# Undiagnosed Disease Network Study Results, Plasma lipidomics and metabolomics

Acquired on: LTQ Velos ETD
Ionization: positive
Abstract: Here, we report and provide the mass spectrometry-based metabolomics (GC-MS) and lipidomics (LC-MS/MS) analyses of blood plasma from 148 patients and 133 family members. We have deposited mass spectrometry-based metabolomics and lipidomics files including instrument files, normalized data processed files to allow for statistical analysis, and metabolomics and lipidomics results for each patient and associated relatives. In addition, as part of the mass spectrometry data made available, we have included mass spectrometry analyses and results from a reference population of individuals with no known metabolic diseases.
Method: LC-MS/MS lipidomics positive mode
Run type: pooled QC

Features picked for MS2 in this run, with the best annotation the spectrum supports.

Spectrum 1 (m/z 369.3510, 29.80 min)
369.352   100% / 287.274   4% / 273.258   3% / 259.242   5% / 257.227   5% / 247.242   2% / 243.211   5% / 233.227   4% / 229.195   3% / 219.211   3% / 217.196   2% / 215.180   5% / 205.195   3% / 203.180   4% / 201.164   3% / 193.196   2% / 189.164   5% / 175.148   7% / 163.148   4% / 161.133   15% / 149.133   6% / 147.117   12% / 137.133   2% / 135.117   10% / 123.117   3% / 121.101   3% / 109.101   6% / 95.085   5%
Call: The ion is C27H45+. Class: Steroids and steroid derivatives. Confidence 1.00.

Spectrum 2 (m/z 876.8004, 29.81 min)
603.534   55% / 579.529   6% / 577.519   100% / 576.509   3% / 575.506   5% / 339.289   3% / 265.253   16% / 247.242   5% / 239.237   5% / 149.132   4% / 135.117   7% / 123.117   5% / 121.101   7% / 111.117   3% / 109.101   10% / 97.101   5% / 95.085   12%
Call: Level 3: TG 52:2 | C55H102O6 | [M+NH4]+. Sum composition; the individual chains are not resolved.

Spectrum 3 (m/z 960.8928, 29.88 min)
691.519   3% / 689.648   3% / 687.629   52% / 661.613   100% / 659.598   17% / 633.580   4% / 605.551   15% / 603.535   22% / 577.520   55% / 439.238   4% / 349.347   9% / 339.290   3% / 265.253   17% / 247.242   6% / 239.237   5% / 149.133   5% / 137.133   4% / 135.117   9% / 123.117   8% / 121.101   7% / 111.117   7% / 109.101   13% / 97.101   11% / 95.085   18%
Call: Level 3: TG 58:2 | C61H114O6 | [M+NH4]+.

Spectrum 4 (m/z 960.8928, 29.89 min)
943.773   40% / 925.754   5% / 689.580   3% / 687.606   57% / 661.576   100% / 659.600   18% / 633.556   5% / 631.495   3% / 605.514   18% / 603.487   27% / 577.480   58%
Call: Best ion formula, uncertain: C61H118NO6+.

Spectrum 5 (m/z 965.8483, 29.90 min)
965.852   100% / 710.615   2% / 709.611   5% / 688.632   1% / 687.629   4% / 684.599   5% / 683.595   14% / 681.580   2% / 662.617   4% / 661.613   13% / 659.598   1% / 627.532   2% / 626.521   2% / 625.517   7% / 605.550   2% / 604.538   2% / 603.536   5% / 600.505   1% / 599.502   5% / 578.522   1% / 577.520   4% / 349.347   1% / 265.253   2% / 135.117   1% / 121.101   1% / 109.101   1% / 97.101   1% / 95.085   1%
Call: Best ion formula, uncertain: C61H114NaO6+.

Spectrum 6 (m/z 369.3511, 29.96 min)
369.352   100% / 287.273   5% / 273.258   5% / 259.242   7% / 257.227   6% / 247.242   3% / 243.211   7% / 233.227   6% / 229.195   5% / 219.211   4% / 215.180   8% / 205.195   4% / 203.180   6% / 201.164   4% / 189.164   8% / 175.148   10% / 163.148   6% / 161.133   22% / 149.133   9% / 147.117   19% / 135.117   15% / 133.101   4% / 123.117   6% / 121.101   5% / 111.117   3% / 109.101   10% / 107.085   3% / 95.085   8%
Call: The ion is C27H45+. Class: Steroids and steroid derivatives. Confidence 1.00.

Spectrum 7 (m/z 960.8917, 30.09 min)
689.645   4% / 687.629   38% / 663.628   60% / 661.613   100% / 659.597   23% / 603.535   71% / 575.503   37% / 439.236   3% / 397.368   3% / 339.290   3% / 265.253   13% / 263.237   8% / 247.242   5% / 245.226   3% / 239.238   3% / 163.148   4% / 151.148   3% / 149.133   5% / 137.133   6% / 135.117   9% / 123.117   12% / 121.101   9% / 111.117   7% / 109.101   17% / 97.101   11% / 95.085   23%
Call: Level 3: TG 58:2 | C61H114O6 | [M+NH4]+.

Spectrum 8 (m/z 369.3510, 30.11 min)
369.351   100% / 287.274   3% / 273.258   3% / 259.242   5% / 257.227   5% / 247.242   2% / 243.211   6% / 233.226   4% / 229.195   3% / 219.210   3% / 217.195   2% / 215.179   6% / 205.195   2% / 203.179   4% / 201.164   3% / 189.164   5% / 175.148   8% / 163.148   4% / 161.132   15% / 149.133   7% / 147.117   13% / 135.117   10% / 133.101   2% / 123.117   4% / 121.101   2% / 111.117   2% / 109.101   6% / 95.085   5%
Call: The ion is C27H45+. Class: Steroids and steroid derivatives. Confidence 1.00.

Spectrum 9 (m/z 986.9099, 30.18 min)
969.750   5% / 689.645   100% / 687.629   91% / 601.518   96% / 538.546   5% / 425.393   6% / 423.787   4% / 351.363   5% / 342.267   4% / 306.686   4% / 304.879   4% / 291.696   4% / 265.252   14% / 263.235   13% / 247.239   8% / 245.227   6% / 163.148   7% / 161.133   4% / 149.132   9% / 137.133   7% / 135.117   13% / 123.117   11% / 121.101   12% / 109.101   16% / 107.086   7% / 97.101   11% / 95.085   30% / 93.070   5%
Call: triacylglycerol; TG 60:3; C63H116O6; [M+NH4]+.

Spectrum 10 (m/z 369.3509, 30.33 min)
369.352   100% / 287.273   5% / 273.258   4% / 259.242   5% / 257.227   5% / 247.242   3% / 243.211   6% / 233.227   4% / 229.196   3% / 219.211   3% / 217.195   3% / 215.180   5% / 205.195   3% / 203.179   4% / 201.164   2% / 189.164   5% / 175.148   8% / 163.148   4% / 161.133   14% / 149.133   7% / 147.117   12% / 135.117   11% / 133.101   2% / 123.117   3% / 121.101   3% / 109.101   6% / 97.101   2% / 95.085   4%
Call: The ion is C27H45+. Class: Steroids and steroid derivatives. Confidence 1.00.

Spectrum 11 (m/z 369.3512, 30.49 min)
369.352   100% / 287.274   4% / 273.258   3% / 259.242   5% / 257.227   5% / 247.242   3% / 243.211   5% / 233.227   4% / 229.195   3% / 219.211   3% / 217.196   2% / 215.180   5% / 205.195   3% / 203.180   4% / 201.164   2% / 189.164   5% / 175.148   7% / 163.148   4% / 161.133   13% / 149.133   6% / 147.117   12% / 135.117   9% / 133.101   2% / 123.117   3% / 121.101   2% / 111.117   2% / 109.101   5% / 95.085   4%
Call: The ion is C27H45+. Class: Steroids and steroid derivatives. Confidence 1.00.

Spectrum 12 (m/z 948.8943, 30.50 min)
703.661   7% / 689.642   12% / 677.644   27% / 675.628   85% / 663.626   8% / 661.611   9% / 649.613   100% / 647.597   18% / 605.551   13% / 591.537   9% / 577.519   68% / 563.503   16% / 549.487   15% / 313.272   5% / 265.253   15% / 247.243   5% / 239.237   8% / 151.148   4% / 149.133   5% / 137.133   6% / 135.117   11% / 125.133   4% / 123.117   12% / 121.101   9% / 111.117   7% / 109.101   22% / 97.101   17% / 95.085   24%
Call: Level 3: TG 57:1 | C60H114O6 | [M+NH4]+.
